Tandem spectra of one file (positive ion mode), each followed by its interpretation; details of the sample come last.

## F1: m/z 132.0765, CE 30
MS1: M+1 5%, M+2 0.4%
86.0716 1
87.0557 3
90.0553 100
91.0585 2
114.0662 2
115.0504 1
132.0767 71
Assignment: Composition C4H10N3O2+; not identified further. Likely class: Carboxylic acids and derivatives. Estimated probability 1.00. Observed at 95 s.
Annotated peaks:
- 90.0553 C3H8NO2+ (loss of CH2N2)
- 132.0767 precursor

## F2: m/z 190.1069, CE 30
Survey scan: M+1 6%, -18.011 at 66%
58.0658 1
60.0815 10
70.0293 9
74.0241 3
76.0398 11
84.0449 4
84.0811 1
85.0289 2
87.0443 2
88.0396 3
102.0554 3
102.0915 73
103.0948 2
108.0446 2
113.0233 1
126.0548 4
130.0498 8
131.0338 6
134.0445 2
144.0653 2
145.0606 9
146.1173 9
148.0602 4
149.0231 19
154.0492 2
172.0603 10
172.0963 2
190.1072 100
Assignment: Composition C8H16NO4+; not identified further. Estimated probability 0.99. Observed at 91 s.
Annotated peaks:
- 60.0815 C3H10N+
- 70.0293 C3H4NO+
- 74.0241 C2H4NO2+
- 76.0398 C2H6NO2+
- 84.0449 C4H6NO+
- 88.0396 C3H6NO2+
- 102.0915 C5H12NO+ (loss of C3H4O3)
- 126.0548 C6H8NO2+ (loss of C2H8O2)
- 130.0498 C5H8NO3+ (loss of C3H8O)
- 131.0338 C5H7O4+ (loss of C3H9N)
- 146.1173 C7H16NO2+ (loss of CO2)
- 148.0602 C5H10NO4+ (loss of C3H6)
- 190.1072 precursor

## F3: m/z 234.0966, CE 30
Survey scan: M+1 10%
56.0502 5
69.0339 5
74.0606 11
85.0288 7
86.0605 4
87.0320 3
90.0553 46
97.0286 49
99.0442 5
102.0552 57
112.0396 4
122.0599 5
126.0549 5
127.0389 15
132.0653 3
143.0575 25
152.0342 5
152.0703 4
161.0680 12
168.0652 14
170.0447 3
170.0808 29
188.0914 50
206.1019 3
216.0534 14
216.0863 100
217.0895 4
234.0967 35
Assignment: Composition C9H16NO6+; not identified further. Estimated probability 1.00. Observed at 89 s.
Annotated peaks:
- 56.0502 C3H6N+
- 69.0339 C4H5O+
- 74.0606 C3H8NO+
- 85.0288 C4H5O2+
- 90.0553 C3H8NO2+
- 97.0286 C5H5O2+
- 99.0442 C5H7O2+
- 102.0552 C4H8NO2+
- 112.0396 C5H6NO2+
- 122.0599 C7H8NO+
- 126.0549 C6H8NO2+
- 127.0389 C6H7O3+
- 152.0342 C7H6NO3+ (loss of C2H10O3)
- 168.0652 C8H10NO3+ (loss of CH6O3)
- 170.0808 C8H12NO3+ (loss of CH2O2 + H2O)
- 188.0914 C8H14NO4+ (loss of CH2O2)
- 216.0863 C9H14NO5+ (loss of H2O)
- 234.0967 precursor

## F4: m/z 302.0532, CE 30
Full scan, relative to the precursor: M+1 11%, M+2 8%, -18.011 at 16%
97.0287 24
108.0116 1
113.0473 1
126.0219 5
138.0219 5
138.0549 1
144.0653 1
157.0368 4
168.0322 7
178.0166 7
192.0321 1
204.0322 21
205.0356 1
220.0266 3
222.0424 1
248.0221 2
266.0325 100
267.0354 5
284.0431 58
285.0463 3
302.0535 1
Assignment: Likely formula C8H15NO9S ([M+H]+, ion C8H16NO9S+). Estimated probability 0.93. Observed at 90 s.
Annotated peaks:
- 97.0287 C5H5O2+
- 126.0219 C2H8NO3S+
- 138.0219 C3H8NO3S+
- 168.0322 C4H10NO4S+
- 178.0166 C5H8NO4S+
- 204.0322 C7H10NO4S+ (loss of CH6O5)
- 266.0325 C8H12NO7S+ (loss of 2 H2O)
- 284.0431 C8H14NO8S+ (loss of H2O)
- 302.0535 precursor
Structure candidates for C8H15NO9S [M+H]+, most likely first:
- O=C(NCCS(=O)(=O)O)C1OC(O)C(O)C(O)C1O (in silico): 0.11
- not listed: 0.89

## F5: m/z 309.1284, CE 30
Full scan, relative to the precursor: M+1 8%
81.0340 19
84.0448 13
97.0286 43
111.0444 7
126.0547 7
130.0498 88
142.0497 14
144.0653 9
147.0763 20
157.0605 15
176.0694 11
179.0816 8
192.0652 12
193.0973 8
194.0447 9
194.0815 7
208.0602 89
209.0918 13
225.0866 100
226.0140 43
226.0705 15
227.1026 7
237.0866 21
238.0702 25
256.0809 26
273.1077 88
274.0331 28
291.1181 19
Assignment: Likely formula C11H20N2O8 ([M+H]+, ion C11H21N2O8+). Likely class: Carboxylic acids and derivatives. Estimated probability 0.98. Observed at 90 s.
Annotated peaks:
- 81.0340 C5H5O+
- 84.0448 C4H6NO+
- 97.0286 C5H5O2+
- 111.0444 C6H7O2+
- 126.0547 C6H8NO2+
- 130.0498 C5H8NO3+
- 142.0497 C6H8NO3+
- 144.0653 C6H10NO3+
- 147.0763 C5H11N2O3+
- 157.0605 C6H9N2O3+
- 179.0816 C9H11N2O2+
- 192.0652 C10H10NO3+
- 193.0973 C10H13N2O2+
- 194.0447 C9H8NO4+
- 194.0815 C10H12NO3+
- 208.0602 C10H10NO4+
- 209.0918 C10H13N2O3+
- 225.0866 C10H13N2O4+ (loss of CH8O4)
- 226.0705 C10H12NO5+ (loss of CH9NO3)
- 227.1026 C10H15N2O4+ (loss of CH6O4)
- 237.0866 C11H13N2O4+ (loss of H8O4)
- 273.1077 C11H17N2O6+ (loss of 2 H2O)
- 291.1181 C11H19N2O7+ (loss of H2O)
Structure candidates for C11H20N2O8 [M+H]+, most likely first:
- NC(=O)CCC(NCC(=O)C(O)C(O)C(O)CO)C(=O)O: 0.45
- NC(=O)CCC(NC(C=O)C(O)C(O)C(O)CO)C(=O)O (in silico): 0.03
- not listed: 0.52

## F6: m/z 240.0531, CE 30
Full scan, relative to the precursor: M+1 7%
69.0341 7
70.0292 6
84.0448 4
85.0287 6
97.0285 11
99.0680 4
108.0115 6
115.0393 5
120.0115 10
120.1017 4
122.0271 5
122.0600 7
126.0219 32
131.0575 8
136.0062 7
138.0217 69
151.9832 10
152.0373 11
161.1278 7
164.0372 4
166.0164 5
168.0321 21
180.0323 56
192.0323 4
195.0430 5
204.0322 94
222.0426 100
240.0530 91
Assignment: Composition C7H14NO6S+; not identified further. Estimated probability 0.97. Observed at 91 s.
Annotated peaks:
- 69.0341 C4H5O+
- 70.0292 C3H4NO+
- 84.0448 C4H6NO+
- 85.0287 C4H5O2+
- 97.0285 C5H5O2+
- 108.0115 C2H6NO2S+
- 115.0393 C5H7O3+
- 120.0115 C3H6NO2S+
- 120.1017 C5H14NO2+
- 122.0271 C3H8NO2S+
- 122.0600 C7H8NO+
- 126.0219 C2H8NO3S+
- 136.0062 C3H6NO3S+
- 138.0217 C3H8NO3S+
- 152.0373 C4H10NO3S+ (loss of C3H4O3)
- 166.0164 C4H8NO4S+ (loss of C3H6O2)
- 168.0321 C4H10NO4S+ (loss of C3H4O2)
- 180.0323 C5H10NO4S+ (loss of C2H4O2)
- 192.0323 C6H10NO4S+ (loss of CH4O2)
- 204.0322 C7H10NO4S+ (loss of 2 H2O)
- 222.0426 C7H12NO5S+ (loss of H2O)
- 240.0530 precursor
Structure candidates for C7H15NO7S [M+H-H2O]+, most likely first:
- O=CC(O)C(O)C(O)CNCCS(=O)(=O)O (in silico): 0.22
- not listed: 0.78

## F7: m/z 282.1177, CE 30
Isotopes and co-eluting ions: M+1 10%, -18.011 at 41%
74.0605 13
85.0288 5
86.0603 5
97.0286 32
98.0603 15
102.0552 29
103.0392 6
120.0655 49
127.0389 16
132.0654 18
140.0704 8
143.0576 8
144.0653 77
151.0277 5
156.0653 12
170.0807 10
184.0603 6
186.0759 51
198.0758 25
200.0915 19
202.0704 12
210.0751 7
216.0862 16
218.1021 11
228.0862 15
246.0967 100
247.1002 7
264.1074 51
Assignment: Likely formula C10H19NO8 ([M+H]+, ion C10H20NO8+). Estimated probability 0.99. Observed at 92 s.
Annotated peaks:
- 74.0605 C3H8NO+
- 85.0288 C4H5O2+
- 86.0603 C4H8NO+
- 97.0286 C5H5O2+
- 98.0603 C5H8NO+
- 102.0552 C4H8NO2+
- 103.0392 C4H7O3+
- 120.0655 C4H10NO3+
- 127.0389 C6H7O3+
- 132.0654 C5H10NO3+
- 140.0704 C7H10NO2+
- 144.0653 C6H10NO3+
- 156.0653 C7H10NO3+
- 170.0807 C8H12NO3+
- 184.0603 C8H10NO4+ (loss of C2H10O4)
- 186.0759 C8H12NO4+ (loss of C2H8O4)
- 198.0758 C9H12NO4+ (loss of CH8O4)
- 200.0915 C9H14NO4+ (loss of CH6O4)
- 202.0704 C8H12NO5+ (loss of C2H8O3)
- 216.0862 C9H14NO5+ (loss of CH6O3)
- 218.1021 C9H16NO5+ (loss of CH2O2 + H2O)
- 228.0862 C10H14NO5+ (loss of 3 H2O)
- 246.0967 C10H16NO6+ (loss of 2 H2O)
- 264.1074 C10H18NO7+ (loss of H2O)
Structure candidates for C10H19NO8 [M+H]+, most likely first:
- CC(O)C(NCC1(O)OCC(O)C(O)C1O)C(=O)O: 0.09
- CC(O)C(NCC(=O)C(O)C(O)C(O)CO)C(=O)O: 0.06
- CC(O)C(NC(C=O)C(O)C(O)C(O)CO)C(=O)O (in silico): 0.06
- N-(1-Deoxy-1-fructosyl)threonine, CC(O)C(NCC1(O)OC(CO)C(O)C1O)C(=O)O: 0.04
- not listed: 0.75

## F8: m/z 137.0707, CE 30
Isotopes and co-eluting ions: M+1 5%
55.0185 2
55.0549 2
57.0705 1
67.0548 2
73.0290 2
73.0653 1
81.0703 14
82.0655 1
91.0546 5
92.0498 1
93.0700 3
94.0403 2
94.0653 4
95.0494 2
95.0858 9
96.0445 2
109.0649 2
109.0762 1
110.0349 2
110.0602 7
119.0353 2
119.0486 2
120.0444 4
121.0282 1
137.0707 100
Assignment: Composition C7H9N2O+; not identified further. Estimated probability 0.99. Observed at 90 s.
Annotated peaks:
- 55.0185 C3H3O+ (loss of C4H6N2)
- 55.0549 C4H7+ (loss of C3H2N2O)
- 67.0548 C5H7+ (loss of C2H2N2O)
- 81.0703 C6H9+ (loss of CN2O)
- 82.0655 C5H8N+ (loss of C2HNO)
- 92.0498 C6H6N+ (loss of CH3NO)
- 94.0653 C6H8N+ (loss of HNCO)
- 95.0494 C6H7O+ (loss of CH2N2)
- 96.0445 C5H6NO+ (loss of C2H3N)
- 109.0762 C6H9N2+ (loss of CO)
- 110.0602 C6H8NO+ (loss of HCN)
- 120.0444 C7H6NO+ (loss of NH3)
- 137.0707 precursor

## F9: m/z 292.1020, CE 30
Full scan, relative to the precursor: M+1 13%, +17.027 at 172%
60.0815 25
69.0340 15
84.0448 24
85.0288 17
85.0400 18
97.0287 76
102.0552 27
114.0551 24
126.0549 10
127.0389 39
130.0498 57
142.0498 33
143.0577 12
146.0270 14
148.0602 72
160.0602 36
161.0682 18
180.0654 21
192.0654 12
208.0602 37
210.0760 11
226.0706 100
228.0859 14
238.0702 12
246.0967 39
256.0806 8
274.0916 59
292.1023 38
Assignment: Composition C11H18NO8+; not identified further. Estimated probability 1.00. Observed at 93 s.
Annotated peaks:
- 60.0815 C3H10N+
- 69.0340 C4H5O+
- 84.0448 C4H6NO+
- 85.0288 C4H5O2+
- 97.0287 C5H5O2+
- 102.0552 C4H8NO2+
- 114.0551 C5H8NO2+
- 126.0549 C6H8NO2+
- 127.0389 C6H7O3+
- 130.0498 C5H8NO3+
- 142.0498 C6H8NO3+
- 148.0602 C5H10NO4+
- 160.0602 C6H10NO4+
- 180.0654 C9H10NO3+
- 192.0654 C10H10NO3+
- 208.0602 C10H10NO4+ (loss of CH8O4)
- 210.0760 C10H12NO4+ (loss of CH6O4)
- 226.0706 C10H12NO5+ (loss of CH6O3)
- 246.0967 C10H16NO6+ (loss of CH2O2)
- 274.0916 C11H16NO7+ (loss of H2O)
- 292.1023 precursor

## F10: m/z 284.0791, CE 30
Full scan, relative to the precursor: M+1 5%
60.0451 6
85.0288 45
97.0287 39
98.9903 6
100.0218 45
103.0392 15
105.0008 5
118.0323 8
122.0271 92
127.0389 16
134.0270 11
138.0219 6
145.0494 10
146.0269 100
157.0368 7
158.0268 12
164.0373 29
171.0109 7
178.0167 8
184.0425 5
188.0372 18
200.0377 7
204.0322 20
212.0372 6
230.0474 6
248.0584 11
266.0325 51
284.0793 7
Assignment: Likely formula C9H17NO7S ([M+H]+, ion C9H18NO7S+). Estimated probability 0.99. Observed at 90 s.
Annotated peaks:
- 60.0451 C2H6NO+
- 85.0288 C4H5O2+
- 97.0287 C5H5O2+
- 98.9903 C4H3OS+
- 100.0218 C4H6NS+
- 103.0392 C4H7O3+
- 105.0008 C3H5O2S+
- 118.0323 C4H8NOS+
- 122.0271 C3H8NO2S+
- 127.0389 C6H7O3+
- 134.0270 C4H8NO2S+
- 138.0219 C3H8NO3S+
- 145.0494 C6H9O4+
- 146.0269 C5H8NO2S+
- 158.0268 C6H8NO2S+
- 164.0373 C5H10NO3S+
- 171.0109 C7H7O3S+
- 178.0167 C5H8NO4S+
- 184.0425 C8H10NO2S+
- 188.0372 C7H10NO3S+ (loss of C2H8O4)
- 200.0377 C8H10NO3S+ (loss of CH8O4)
- 204.0322 C7H10NO4S+ (loss of C2H8O3)
- 212.0372 C9H10NO3S+ (loss of H8O4)
- 248.0584 C9H14NO5S+ (loss of 2 H2O)
- 284.0793 precursor

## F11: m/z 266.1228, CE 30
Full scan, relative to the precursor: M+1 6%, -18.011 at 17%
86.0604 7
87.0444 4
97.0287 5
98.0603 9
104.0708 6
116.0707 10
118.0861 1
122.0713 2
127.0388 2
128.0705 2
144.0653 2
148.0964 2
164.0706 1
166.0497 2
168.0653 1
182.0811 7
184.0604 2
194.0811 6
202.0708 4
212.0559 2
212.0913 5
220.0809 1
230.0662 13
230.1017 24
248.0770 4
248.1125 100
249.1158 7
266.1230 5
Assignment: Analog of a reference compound (O=CC(NCC(O)CO)C(O)C(O)C(O)CO); mass difference +12.0000, +C. That gives C10H19NO7 ([M+H]+). The link is tentative. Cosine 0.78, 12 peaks. Observed at 91 s.
Annotated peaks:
- 86.0604 C4H8NO+
- 97.0287 C5H5O2+
- 98.0603 C5H8NO+
- 104.0708 C4H10NO2+
- 116.0707 C5H10NO2+
- 118.0861 C5H12NO2+
- 127.0388 C6H7O3+
- 128.0705 C6H10NO2+
- 144.0653 C6H10NO3+
- 164.0706 C9H10NO2+
- 168.0653 C8H10NO3+ (loss of C2H10O4)
- 182.0811 C9H12NO3+ (loss of CH8O4)
- 194.0811 C10H12NO3+ (loss of H8O4)
- 212.0913 C10H14NO4+ (loss of 3 H2O)
- 230.1017 C10H16NO5+ (loss of 2 H2O)
- 248.1125 C10H18NO6+ (loss of H2O)
- 266.1230 precursor

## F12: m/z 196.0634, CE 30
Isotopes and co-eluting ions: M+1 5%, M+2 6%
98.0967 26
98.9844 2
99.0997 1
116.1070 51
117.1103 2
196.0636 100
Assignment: Composition C6H14NO4S+; not identified further. Estimated probability 1.00. Observed at 94 s.
Annotated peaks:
- 98.0967 C6H12N+ (loss of H2O4S)
- 116.1070 C6H14NO+ (loss of SO3)
- 196.0636 precursor

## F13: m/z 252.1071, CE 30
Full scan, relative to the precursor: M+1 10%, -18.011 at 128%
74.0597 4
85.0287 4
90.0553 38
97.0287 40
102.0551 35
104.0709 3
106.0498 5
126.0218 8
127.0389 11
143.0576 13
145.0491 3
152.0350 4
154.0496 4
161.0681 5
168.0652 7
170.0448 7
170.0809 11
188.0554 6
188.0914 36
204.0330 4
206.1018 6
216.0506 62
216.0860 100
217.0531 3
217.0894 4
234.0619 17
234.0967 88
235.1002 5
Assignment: Likely formula C9H17NO7 ([M+H]+, ion C9H18NO7+). Likely class: Carboxylic acids and derivatives. Estimated probability 0.96. Observed at 90 s.
Annotated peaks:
- 90.0553 C3H8NO2+
- 97.0287 C5H5O2+
- 102.0551 C4H8NO2+
- 106.0498 C3H8NO3+
- 127.0389 C6H7O3+
- 168.0652 C8H10NO3+ (loss of CH8O4)
- 170.0448 C7H8NO4+ (loss of C2H10O3)
- 170.0809 C8H12NO3+ (loss of CH6O4)
- 188.0554 C7H10NO5+ (loss of C2H8O2)
- 188.0914 C8H14NO4+ (loss of CH2O2 + H2O)
- 206.1018 C8H16NO5+ (loss of CH2O2)
- 216.0860 C9H14NO5+ (loss of 2 H2O)
- 234.0967 C9H16NO6+ (loss of H2O)
Structure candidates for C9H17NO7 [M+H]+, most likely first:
- N-(1-Deoxy-1-fructosyl)alanine, CC(NCC1(O)OC(CO)C(O)C1O)C(=O)O: 0.17
- N-(1-deoxy-fructopyranos-1-yl)-alanine betaine, CC(NCC1(O)OCC(O)C(O)C1O)C(=O)O: 0.11
- CC(NCC(=O)C(O)C(O)C(O)CO)C(=O)O: 0.06
- CC(NC(C=O)C(O)C(O)C(O)CO)C(=O)O: 0.04
- CC(NC1(CO)OCC(O)C(O)C1O)C(=O)O: 0.04
- not listed: 0.58

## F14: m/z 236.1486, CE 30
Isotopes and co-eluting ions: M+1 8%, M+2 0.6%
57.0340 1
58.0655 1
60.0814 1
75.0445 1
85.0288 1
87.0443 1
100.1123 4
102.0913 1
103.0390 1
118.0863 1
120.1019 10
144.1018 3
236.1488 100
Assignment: Composition C10H22NO5+; not identified further. Estimated probability 0.95. Observed at 95 s.
Annotated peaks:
- 57.0340 C3H5O+
- 58.0655 C3H8N+
- 60.0814 C3H10N+
- 75.0445 C3H7O2+
- 85.0288 C4H5O2+
- 87.0443 C4H7O2+
- 100.1123 C6H14N+
- 102.0913 C5H12NO+
- 103.0390 C4H7O3+
- 118.0863 C5H12NO2+
- 120.1019 C5H14NO2+
- 144.1018 C7H14NO2+ (loss of C3H8O3)
- 236.1488 precursor

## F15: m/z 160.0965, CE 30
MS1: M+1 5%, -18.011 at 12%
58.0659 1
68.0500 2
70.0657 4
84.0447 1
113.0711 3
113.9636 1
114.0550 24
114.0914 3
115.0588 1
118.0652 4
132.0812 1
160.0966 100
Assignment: Likely formula C7H13NO3 ([M+H]+, ion C7H14NO3+). Estimated probability 0.91. Observed at 92 s.
Annotated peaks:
- 68.0500 C4H6N+ (loss of C3H8O3)
- 70.0657 C4H8N+ (loss of C3H6O3)
- 114.0550 C5H8NO2+ (loss of C2H6O)
- 114.0914 C6H12NO+ (loss of CH2O2)
- 160.0966 precursor

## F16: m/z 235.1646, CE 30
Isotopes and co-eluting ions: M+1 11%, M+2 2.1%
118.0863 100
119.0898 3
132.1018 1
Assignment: Composition C10H23N2O4+; not identified further. Estimated probability 0.97. Observed at 91 s.
Annotated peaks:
- 118.0863 C5H12NO2+

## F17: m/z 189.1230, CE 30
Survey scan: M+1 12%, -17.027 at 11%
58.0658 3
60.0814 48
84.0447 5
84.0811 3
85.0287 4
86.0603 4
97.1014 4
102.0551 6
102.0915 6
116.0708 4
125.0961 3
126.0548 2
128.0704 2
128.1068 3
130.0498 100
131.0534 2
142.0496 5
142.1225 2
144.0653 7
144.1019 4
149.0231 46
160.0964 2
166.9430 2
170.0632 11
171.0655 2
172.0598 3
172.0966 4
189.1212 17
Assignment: Composition C8H17N2O3+; not identified further. Estimated probability 1.00. Observed at 97 s.
Annotated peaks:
- 60.0814 C3H10N+
- 84.0447 C4H6NO+
- 102.0551 C4H8NO2+ (loss of C4H9NO)
- 102.0915 C5H12NO+ (loss of C3H5NO2)
- 116.0708 C5H10NO2+ (loss of C3H7NO)
- 130.0498 C5H8NO3+ (loss of C3H9N)
- 144.0653 C6H10NO3+ (loss of C2H7N)
- 172.0966 C8H14NO3+ (loss of NH3)
Structure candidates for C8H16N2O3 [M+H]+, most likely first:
- DIBOA tetrahexose, C[N+](C)(C)C(CCC(N)=O)C(=O)[O-]: 0.23
- (3-carboxy-2-formamidopropyl)-trimethylazanium, C[N+](C)(C)CC(CC(=O)[O-])NC=O: 0.04
- not listed: 0.73

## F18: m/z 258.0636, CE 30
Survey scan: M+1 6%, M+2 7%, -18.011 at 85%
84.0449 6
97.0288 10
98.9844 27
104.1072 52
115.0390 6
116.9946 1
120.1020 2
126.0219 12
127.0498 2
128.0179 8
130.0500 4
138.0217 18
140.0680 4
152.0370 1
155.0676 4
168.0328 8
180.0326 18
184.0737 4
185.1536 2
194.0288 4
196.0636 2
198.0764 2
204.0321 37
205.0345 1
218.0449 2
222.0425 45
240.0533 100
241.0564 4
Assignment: Likely formula C7H15NO7S ([M+H]+, ion C7H16NO7S+). Estimated probability 0.95. Observed at 94 s.
Annotated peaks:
- 84.0449 C4H6NO+
- 97.0288 C5H5O2+
- 104.1072 C5H14NO+
- 115.0390 C5H7O3+
- 126.0219 C2H8NO3S+
- 130.0500 C5H8NO3+
- 138.0217 C3H8NO3S+
- 168.0328 C4H10NO4S+ (loss of C3H6O3)
- 180.0326 C5H10NO4S+ (loss of C2H6O3)
- 194.0288 C5H8NO7+ (loss of C2H8S)
- 204.0321 C7H10NO4S+ (loss of 3 H2O)
- 222.0425 C7H12NO5S+ (loss of 2 H2O)
- 240.0533 C7H14NO6S+ (loss of H2O)
Structure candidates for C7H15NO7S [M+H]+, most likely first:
- O=CC(O)C(O)C(O)CNCCS(=O)(=O)O (in silico): 0.20
- not listed: 0.80

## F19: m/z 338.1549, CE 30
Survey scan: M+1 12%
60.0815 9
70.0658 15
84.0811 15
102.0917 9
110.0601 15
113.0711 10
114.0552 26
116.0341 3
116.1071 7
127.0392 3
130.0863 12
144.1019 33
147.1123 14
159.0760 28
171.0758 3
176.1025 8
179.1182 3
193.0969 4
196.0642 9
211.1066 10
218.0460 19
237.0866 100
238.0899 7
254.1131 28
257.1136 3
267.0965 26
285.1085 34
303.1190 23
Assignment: Likely formula C12H23N3O8 ([M+H]+, ion C12H24N3O8+). Estimated probability 0.94. Observed at 94 s.
Annotated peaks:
- 60.0815 C3H10N+
- 70.0658 C4H8N+
- 84.0811 C5H10N+
- 102.0917 C5H12NO+
- 110.0601 C6H8NO+
- 113.0711 C5H9N2O+
- 114.0552 C5H8NO2+
- 116.1071 C6H14NO+
- 130.0863 C6H12NO2+
- 144.1019 C7H14NO2+
- 147.1123 C6H15N2O2+
- 159.0760 C6H11N2O3+
- 176.1025 C6H14N3O3+
- 237.0866 C11H13N2O4+
- 254.1131 C11H16N3O4+ (loss of CH8O4)
- 285.1085 C12H17N2O6+ (loss of 2 H2O + NH3)
- 303.1190 C12H19N2O7+ (loss of H2O + NH3)
Structure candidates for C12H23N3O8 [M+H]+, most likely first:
- NC(=O)NCCCC(NCC(=O)C(O)C(O)C(O)CO)C(=O)O (in silico): 0.12
- NC(=O)NCCCC(NCC1(O)OC(CO)C(O)C1O)C(=O)O (in silico): 0.03
- not listed: 0.85

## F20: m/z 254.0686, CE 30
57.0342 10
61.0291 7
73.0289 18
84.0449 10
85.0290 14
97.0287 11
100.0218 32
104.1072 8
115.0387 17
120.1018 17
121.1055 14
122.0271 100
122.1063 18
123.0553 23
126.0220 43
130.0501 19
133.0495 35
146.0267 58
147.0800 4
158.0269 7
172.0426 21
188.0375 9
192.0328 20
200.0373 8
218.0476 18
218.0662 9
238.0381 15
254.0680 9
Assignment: Likely formula C8H15NO6S ([M+H]+, ion C8H16NO6S+). Estimated probability 0.97. Observed at 97 s.
Annotated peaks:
- 57.0342 C3H5O+
- 61.0291 C2H5O2+
- 73.0289 C3H5O2+
- 84.0449 C4H6NO+
- 85.0290 C4H5O2+
- 97.0287 C5H5O2+
- 100.0218 C4H6NS+
- 104.1072 C5H14NO+
- 115.0387 C5H7O3+
- 120.1018 C5H14NO2+
- 122.0271 C3H8NO2S+
- 126.0220 C2H8NO3S+
- 130.0501 C5H8NO3+
- 133.0495 C5H9O4+
- 146.0267 C5H8NO2S+
- 158.0269 C6H8NO2S+ (loss of C2H8O4)
- 172.0426 C7H10NO2S+ (loss of CH6O4)
- 188.0375 C7H10NO3S+ (loss of CH6O3)
- 192.0328 C6H10NO4S+ (loss of C2H6O2)
- 200.0373 C8H10NO3S+ (loss of 3 H2O)
- 218.0476 C8H12NO4S+ (loss of 2 H2O)
- 218.0662 C8H12NO6+ (loss of H4S)
- 238.0381 C7H12NO6S+ (loss of CH4)
- 254.0680 precursor
Structure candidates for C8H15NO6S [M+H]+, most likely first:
- Ribose-cysteine, O=C(O)C1CSC(C(O)C(O)C(O)CO)N1: 0.21
- O=C(O)C(CS)NC1OCC(O)C(O)C1O: 0.14
- O=C(O)C(CS)NC1OC(CO)C(O)C1O: 0.13
- not listed: 0.52

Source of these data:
Species: Mus musculus
Mass spectrometer: Thermo Q Exactive Orbitrap
Sample metadata: time: day 21 after surgery; treatment: unilateral ischemia-reperfusion (UIR); strain: C57BL/6; method: positive mode; material: kidney
Study: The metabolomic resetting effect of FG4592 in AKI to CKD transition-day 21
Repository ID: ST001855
